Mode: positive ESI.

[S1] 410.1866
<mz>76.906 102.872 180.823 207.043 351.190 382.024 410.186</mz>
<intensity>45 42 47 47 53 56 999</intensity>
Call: No confident match or formula. Elutes at 163 s.

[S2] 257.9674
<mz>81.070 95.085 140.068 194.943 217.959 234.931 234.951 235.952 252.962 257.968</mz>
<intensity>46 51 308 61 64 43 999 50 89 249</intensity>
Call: No confident match or formula. Elutes at 58 s.

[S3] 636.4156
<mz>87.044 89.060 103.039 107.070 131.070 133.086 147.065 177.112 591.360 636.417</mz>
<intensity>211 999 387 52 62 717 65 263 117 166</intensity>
<label>"C4H7O2+" "C4H9O2+" "C4H7O3+" "C4H11O3+" "C6H11O3+" "C6H13O3+" "C6H11O4+" "C8H17O4+" "C26H55O14+ (C2H7N lost)" "C28H62NO14+ (precursor)"</label>
Call: Likely formula C28H58O14 ([M+NH4]+, ion C28H62NO14+). Elutes at 199 s.
Ranked candidates for C28H58O14 [M+NH4]+: CCOCCOCCOCCOCCOCCOCCOCCOCCOCCOCCOCCOCCOCCO: 19%; OCCOCCOCCOCCOCCOCCOCCCCOCCOCCOCCOCCOCCOCCO (in silico): 13%; something else: 68%

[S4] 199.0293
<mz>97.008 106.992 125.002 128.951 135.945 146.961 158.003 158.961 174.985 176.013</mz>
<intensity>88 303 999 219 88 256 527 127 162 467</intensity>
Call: No confident match or formula. Elutes at 132 s.

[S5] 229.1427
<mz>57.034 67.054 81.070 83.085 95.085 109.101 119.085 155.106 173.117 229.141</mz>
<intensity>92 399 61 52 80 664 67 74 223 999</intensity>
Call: Unassigned. Elutes at 213 s.

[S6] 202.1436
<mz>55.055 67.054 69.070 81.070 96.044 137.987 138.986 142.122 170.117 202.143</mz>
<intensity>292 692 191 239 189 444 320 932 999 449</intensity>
<label>"C4H7+" "C5H7+" "C5H9+" "C6H9+" "C5H6NO+" "" "" "C8H16NO+ (C2H4O2 lost)" "C9H16NO2+ (CH4O lost)" "C10H20NO3+ (precursor)"</label>
Call: Likely formula C10H19NO3 ([M+H]+, ion C10H20NO3+). Elutes at 199 s.

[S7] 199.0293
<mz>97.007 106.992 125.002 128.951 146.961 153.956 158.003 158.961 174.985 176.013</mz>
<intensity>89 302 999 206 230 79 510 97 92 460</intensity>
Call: No annotation. Elutes at 163 s.

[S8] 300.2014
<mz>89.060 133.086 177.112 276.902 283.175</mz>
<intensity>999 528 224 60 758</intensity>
<label>"C4H9O2+ (*CCOCCO)" "C6H13O3+ (*CCOCCOCCO)" "" "" "C12H27O7+ (NH3 lost)"</label>
Call: Hexaethylene glycol, OCCOCCOCCOCCOCCOCCO; C12H26O7, [M+NH4]+. No standard was run. Likely class: Organooxygen compounds. Elutes at 92 s.
Ranked candidates for C12H26O7 [M+NH4]+: Hexaethylene glycol, OCCOCCOCCOCCOCCOCCO: 93%; something else: 7%

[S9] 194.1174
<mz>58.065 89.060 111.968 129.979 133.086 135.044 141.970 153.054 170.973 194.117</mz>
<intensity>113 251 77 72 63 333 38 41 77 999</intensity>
<label>"C3H8N+" "" "" "" "" "C8H7O2+ (C3H9N lost)" "" "" "" "C11H16NO2+ (precursor)"</label>
Call: The ion is C11H16NO2+. Elutes at 178 s.
Ranked candidates for C11H16NO2 [M]+: (4-carboxyphenyl)methyl-trimethylazanium, C[N+](C)(C)Cc1ccc(C(=O)O)cc1: 10%; something else: 90%

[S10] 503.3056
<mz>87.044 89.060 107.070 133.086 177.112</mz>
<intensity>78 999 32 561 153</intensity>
<label>"C4H7O2+" "C4H9O2+ (*CCOCCO)" "C4H11O3+ (*OCCOCCO)" "C6H13O3+ (*CCOCCOCCO)" "C8H17O4+ (*CCOCCOCCOCCO)"</label>
Call: C22H46O12, seen as [M+H]+. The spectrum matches undecaethylene glycol, OCCOCCOCCOCCOCCOCCOCCOCCOCCOCCOCCO (MSI level 2). Belongs to Organic oxygen compounds > Organooxygen compounds. Elutes at 188 s.

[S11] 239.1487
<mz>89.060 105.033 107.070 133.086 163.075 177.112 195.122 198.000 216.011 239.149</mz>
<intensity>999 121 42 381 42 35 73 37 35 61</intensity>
<label>"C4H9O2+" "C7H5O+" "C4H11O3+" "C6H13O3+" "" "" "C8H19O5+ (C2H4O lost)" "" "" "C10H23O6+ (precursor)"</label>
Call: The ion is C10H23O6+. Likely class: Organooxygen compounds. Possibly formed in the source. Elutes at 49 s.

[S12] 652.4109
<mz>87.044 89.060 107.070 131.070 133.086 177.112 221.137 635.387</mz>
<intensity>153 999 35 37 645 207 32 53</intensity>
<label>"C4H7O2+" "C4H9O2+" "" "C6H11O3+" "C6H13O3+" "C8H17O4+" "C10H21O5+" "C28H59O15+ (NH3 lost)"</label>
Call: [M+NH4]+ of C28H58O15. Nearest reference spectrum HO-PEG14-OH, OCCOCCOCCOCCOCCOCCOCCOCCOCCOCCOCCOCCOCCOCCO; the fit is partial, so an isomer is as likely. Elutes at 203 s.

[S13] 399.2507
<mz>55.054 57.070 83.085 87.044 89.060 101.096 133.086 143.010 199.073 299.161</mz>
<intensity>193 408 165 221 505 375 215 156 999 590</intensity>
<label>"C4H7+" "C4H9+" "C6H11+" "C4H7O2+" "C4H9O2+" "C6H13O+" "C6H13O3+" "C2H8O5P+" "C6H16O5P+" "C12H28O6P+"</label>
Call: Tri(butoxyethyl)phosphate, CCCCOCCOP(=O)(OCCOCCCC)OCCOCCCC or a close isomer (C18H39O7P, [M+H]+). Likely class: Organic phosphoric acids and derivatives. Elutes at 210 s.
Ranked candidates for C18H39O7P [M+H]+: Tri(butoxyethyl)phosphate, CCCCOCCOP(=O)(OCCOCCCC)OCCOCCCC: 46%; something else: 54%

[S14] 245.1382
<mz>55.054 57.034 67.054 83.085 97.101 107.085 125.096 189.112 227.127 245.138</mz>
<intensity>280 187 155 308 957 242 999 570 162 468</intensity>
<label>"C4H7+" "C3H5O+" "C5H7+" "C6H11+" "C7H13+" "C8H11+" "C8H13O+" "C9H17O4+ (C3H4O lost)" "C12H19O4+ (H2O lost)" "C12H21O5+ (precursor)"</label>
Call: The ion is C12H21O5+. Elutes at 200 s.

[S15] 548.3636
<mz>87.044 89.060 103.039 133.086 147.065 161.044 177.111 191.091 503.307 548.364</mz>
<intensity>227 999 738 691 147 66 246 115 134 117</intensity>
<label>"C4H7O2+" "C4H9O2+" "C4H7O3+" "C6H13O3+" "C6H11O4+" "C6H9O5+" "C8H17O4+" "C8H15O5+" "C22H47O12+ (C2H7N lost)" "C24H54NO12+ (precursor)"</label>
Call: Likely formula C24H50O12 ([M+NH4]+, ion C24H54NO12+). Likely class: Organooxygen compounds. Elutes at 189 s.

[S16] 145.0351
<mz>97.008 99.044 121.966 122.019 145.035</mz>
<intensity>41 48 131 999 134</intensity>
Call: No confident match or formula. Elutes at 193 s.

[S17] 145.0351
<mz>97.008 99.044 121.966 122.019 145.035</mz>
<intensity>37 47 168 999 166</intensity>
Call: No annotation. Elutes at 215 s.

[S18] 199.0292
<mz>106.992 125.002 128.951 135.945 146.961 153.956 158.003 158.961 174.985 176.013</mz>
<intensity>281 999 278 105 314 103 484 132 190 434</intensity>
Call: No annotation. Elutes at 111 s.

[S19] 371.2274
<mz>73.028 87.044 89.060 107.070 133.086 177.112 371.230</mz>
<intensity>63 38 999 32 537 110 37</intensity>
<label>"C3H5O2+" "" "C4H9O2+ (*CCOCCO)" "" "C6H13O3+ (*CCOCCOCCO)" "C8H17O4+ (*CCOCCOCCOCCO)" "C16H35O9+ (precursor)"</label>
Call: Octaethylene glycol, OCCOCCOCCOCCOCCOCCOCCOCCO; C16H34O9, [M+H]+. No standard was run. Likely class: Organooxygen compounds. Elutes at 161 s.
Ranked candidates for C16H34O9 [M+H]+: Octaethylene glycol, OCCOCCOCCOCCOCCOCCOCCOCCO: 92%; something else: 8%

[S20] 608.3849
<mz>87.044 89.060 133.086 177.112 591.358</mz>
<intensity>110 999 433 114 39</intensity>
<label>"C4H7O2+" "C4H9O2+" "C6H13O3+" "C8H17O4+" ""</label>
Call: Tentative: HO-PEG13-OH (C26H54O14, [M+NH4]+), OCCOCCOCCOCCOCCOCCOCCOCCOCCOCCOCCOCCOCCO, or a close isomer. Elutes at 197 s.

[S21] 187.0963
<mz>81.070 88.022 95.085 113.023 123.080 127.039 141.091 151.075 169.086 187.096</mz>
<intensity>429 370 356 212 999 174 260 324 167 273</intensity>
<label>"C6H9+" "" "C7H11+ (C2H4O4 lost)" "C5H5O3+ (C4H10O lost)" "C8H11O+ (CH2O2 + H2O lost)" "C6H7O3+ (C3H8O lost)" "C8H13O2+ (CH2O2 lost)" "C9H11O2+ (2 H2O lost)" "C9H13O3+ (H2O lost)" "C9H15O4+ (precursor)"</label>
Call: Likely formula C9H14O4 ([M+H]+, ion C9H15O4+). Elutes at 72 s.

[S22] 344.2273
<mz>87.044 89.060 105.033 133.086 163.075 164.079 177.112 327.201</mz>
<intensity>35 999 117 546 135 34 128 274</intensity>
<label>"" "C4H9O2+ (*CCOCCO)" "C7H5O+" "C6H13O3+ (*CCOCCOCCO)" "C10H11O2+" "" "C8H17O4+ (*CCOCCOCCOCCO)" "C14H31O8+ (NH3 lost)"</label>
Call: heptaethylene glycol, OCCOCCOCCOCCOCCOCCOCCO; C14H30O8, [M+NH4]+. No standard was run. Likely class: Organooxygen compounds. Elutes at 146 s.
Ranked candidates for C14H30O8 [M+NH4]+: heptaethylene glycol, OCCOCCOCCOCCOCCOCCOCCO: 95%; something else: 5%

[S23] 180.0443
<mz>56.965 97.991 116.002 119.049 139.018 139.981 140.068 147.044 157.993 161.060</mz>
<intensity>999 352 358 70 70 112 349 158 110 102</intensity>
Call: No annotation. Elutes at 221 s.

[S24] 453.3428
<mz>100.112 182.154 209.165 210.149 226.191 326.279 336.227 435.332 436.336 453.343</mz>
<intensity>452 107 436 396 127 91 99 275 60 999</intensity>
<label>"C6H14N+" "C11H20NO+" "C12H21N2O+" "C12H20NO2+" "C12H24N3O+" "C18H36N3O2+" "C18H30N3O3+" "C24H43N4O3+ (H2O lost)" "" "C24H45N4O4+ (precursor)"</label>
Call: The ion is C24H45N4O4+. Elutes at 195 s.

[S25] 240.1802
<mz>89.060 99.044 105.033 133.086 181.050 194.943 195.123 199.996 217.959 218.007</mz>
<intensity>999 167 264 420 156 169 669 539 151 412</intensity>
<label>"C4H9O2+" "C5H7O2+" "" "" "" "" "C8H19O5+ (C2H7N lost)" "" "" ""</label>
Call: Likely formula C10H22O5 ([M+NH4]+, ion C10H26NO5+). Likely class: Organooxygen compounds. Elutes at 172 s.
Ranked candidates for C10H22O5 [M+NH4]+: 3,6,9,12-Tetraoxatetradecan-1-ol, CCOCCOCCOCCOCCO: 32%; something else: 68%

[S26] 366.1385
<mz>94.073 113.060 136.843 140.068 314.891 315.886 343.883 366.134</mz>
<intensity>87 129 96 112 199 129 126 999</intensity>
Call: Unassigned. Elutes at 145 s.

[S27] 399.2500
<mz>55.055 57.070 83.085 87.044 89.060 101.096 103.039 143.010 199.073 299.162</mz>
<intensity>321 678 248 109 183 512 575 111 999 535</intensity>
<label>"C4H7+" "C4H9+" "C6H11+" "C4H7O2+" "C4H9O2+" "C6H13O+" "C4H7O3+" "C2H8O5P+" "C6H16O5P+" "C12H28O6P+"</label>
Call: Tri(butoxyethyl)phosphate, CCCCOCCOP(=O)(OCCOCCCC)OCCOCCCC or a close isomer (C18H39O7P, [M+H]+). Likely class: Organic phosphoric acids and derivatives. Elutes at 164 s.
Ranked candidates for C18H39O7P [M+H]+: Tri(butoxyethyl)phosphate, CCCCOCCOP(=O)(OCCOCCCC)OCCOCCCC: 47%; something else: 53%

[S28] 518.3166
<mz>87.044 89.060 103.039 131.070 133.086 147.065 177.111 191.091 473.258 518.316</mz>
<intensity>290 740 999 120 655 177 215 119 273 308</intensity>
<label>"C4H7O2+" "C4H9O2+" "C4H7O3+" "C6H11O3+" "C6H13O3+" "C6H11O4+" "C8H17O4+" "C8H15O5+" "C20H41O12+ (C2H7N lost)" "C22H48NO12+ (precursor)"</label>
Call: Likely formula C22H44O12 ([M+NH4]+, ion C22H48NO12+). Likely class: Carboxylic acids and derivatives. Elutes at 182 s.
Ranked candidates for C22H44O12 [M+NH4]+: CCOC(=O)COCCOCCOCCOCCOCCOCCOCCOCCOCCO (in silico): 20%; COC(=O)CCOCCOCCOCCOCCOCCOCCOCCOCCOCCO: 3%; something else: 77%

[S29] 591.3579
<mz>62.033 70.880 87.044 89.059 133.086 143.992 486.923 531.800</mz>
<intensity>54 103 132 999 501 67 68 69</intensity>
<label>"" "" "C4H7O2+" "C4H9O2+ (*CCOCCO)" "C6H13O3+ (*CCOCCOCCO)" "" "" ""</label>
Call: HO-PEG13-OH, OCCOCCOCCOCCOCCOCCOCCOCCOCCOCCOCCOCCOCCO; C26H54O14, [M+H]+. No standard was run. Elutes at 199 s.
Ranked candidates for C26H54O14 [M+H]+: HO-PEG13-OH, OCCOCCOCCOCCOCCOCCOCCOCCOCCOCCOCCOCCOCCO: 94%; something else: 6%

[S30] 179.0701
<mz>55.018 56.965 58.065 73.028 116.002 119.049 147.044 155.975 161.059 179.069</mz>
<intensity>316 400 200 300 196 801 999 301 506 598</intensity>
<label>"C3H3O+" "" "" "C3H5O2+" "" "C8H7O+ (C2H4O2 lost)" "C9H7O2+ (CH4O lost)" "" "C10H9O2+ (H2O lost)" "C10H11O3+ (precursor)"</label>
Call: Likely formula C10H10O3 ([M+H]+, ion C10H11O3+). Elutes at 67 s.
Ranked candidates for C10H10O3 [M+H]+: Coniferyl aldehyde, COc1cc(C=CC=O)ccc1O: 22%; 3-(3-hydroxy-4-methoxyphenyl)prop-2-enal, COc1ccc(C=CC=O)cc1O: 6%; Methyl 4-hydroxycinnamate, COC(=O)C=Cc1ccc(O)cc1: 3%; something else: 69%

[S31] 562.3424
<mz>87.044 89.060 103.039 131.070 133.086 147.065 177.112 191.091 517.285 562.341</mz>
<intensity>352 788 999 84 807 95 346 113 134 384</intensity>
<label>"C4H7O2+" "C4H9O2+" "C4H7O3+" "C6H11O3+" "C6H13O3+" "C6H11O4+" "C8H17O4+" "C8H15O5+" "C22H45O13+ (C2H7N lost)" "C24H52NO13+ (precursor)"</label>
Call: Likely formula C24H48O13 ([M+NH4]+, ion C24H52NO13+). Likely class: Carboxylic acids and derivatives. Elutes at 189 s.
Ranked candidates for C24H48O13 [M+NH4]+: CCOC(=O)COCCOCCOCCOCCOCCOCCOCCOCCOCCOCCO (in silico): 19%; COC(=O)CCOCCOCCOCCOCCOCCOCCOCCOCCOCCOCCO: 3%; something else: 78%

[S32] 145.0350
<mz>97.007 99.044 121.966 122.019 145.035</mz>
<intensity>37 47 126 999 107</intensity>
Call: No confident match or formula. Elutes at 181 s.

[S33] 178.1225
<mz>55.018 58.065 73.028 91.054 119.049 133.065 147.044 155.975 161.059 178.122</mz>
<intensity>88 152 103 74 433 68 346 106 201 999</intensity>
<label>"C3H3O+" "C3H8N+" "" "C7H7+ (C4H9NO lost)" "C8H7O+ (C3H9N lost)" "C9H9O+ (C2H7N lost)" "" "" "" "C11H16NO+ (precursor)"</label>
Call: The ion is C11H16NO+. Elutes at 65 s.
Ranked candidates for C11H16NO [M]+: trimethyl(phenacyl)azanium, C[N+](C)(C)CC(=O)c1ccccc1: 19%; (2-formylphenyl)methyl-trimethylazanium, C[N+](C)(C)Cc1ccccc1C=O: 6%; something else: 75%

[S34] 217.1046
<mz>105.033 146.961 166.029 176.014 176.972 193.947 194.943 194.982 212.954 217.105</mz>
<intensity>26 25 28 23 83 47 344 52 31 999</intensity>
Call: No annotation. Elutes at 79 s.

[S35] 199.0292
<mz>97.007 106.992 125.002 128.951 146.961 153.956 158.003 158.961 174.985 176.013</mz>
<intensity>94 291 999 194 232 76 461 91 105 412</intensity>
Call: Unknown. Elutes at 153 s.

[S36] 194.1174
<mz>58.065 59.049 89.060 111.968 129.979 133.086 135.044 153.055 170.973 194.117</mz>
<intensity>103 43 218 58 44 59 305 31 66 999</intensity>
<label>"C3H8N+" "C3H7O+" "" "" "" "" "C8H7O2+ (C3H9N lost)" "" "" "C11H16NO2+ (precursor)"</label>
Call: The ion is C11H16NO2+. Elutes at 136 s.
Ranked candidates for C11H16NO2 [M]+: (4-carboxyphenyl)methyl-trimethylazanium, C[N+](C)(C)Cc1ccc(C(=O)O)cc1: 15%; something else: 85%

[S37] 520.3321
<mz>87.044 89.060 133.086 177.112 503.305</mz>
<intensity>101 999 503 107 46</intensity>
<label>"C4H7O2+" "C4H9O2+ (*CCOCCO)" "C6H13O3+ (*CCOCCOCCO)" "C8H17O4+ (*CCOCCOCCOCCO)" "C22H47O12+ (NH3 lost)"</label>
Call: [M+NH4]+, C22H46O12, OCCOCCOCCOCCOCCOCCOCCOCCOCCOCCOCCO, undecaethylene glycol [level 2]. Elutes at 186 s.

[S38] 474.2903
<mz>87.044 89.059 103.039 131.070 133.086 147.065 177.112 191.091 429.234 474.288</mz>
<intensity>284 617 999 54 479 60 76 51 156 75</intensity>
<label>"C4H7O2+" "C4H9O2+" "C4H7O3+" "C6H11O3+" "C6H13O3+" "C6H11O4+" "C8H17O4+" "C8H15O5+" "C18H37O11+ (C2H7N lost)" "C20H44NO11+ (precursor)"</label>
Call: Likely formula C20H40O11 ([M+NH4]+, ion C20H44NO11+). Elutes at 172 s.
Ranked candidates for C20H40O11 [M+NH4]+: CCOC(=O)COCCOCCOCCOCCOCCOCCOCCOCCO (in silico): 19%; something else: 81%

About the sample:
Mass spectrometer: Q Exactive
Run type: blank
Method: C18 positive ESI Q Exactive Plus
Data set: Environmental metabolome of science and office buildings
Tags: built environment
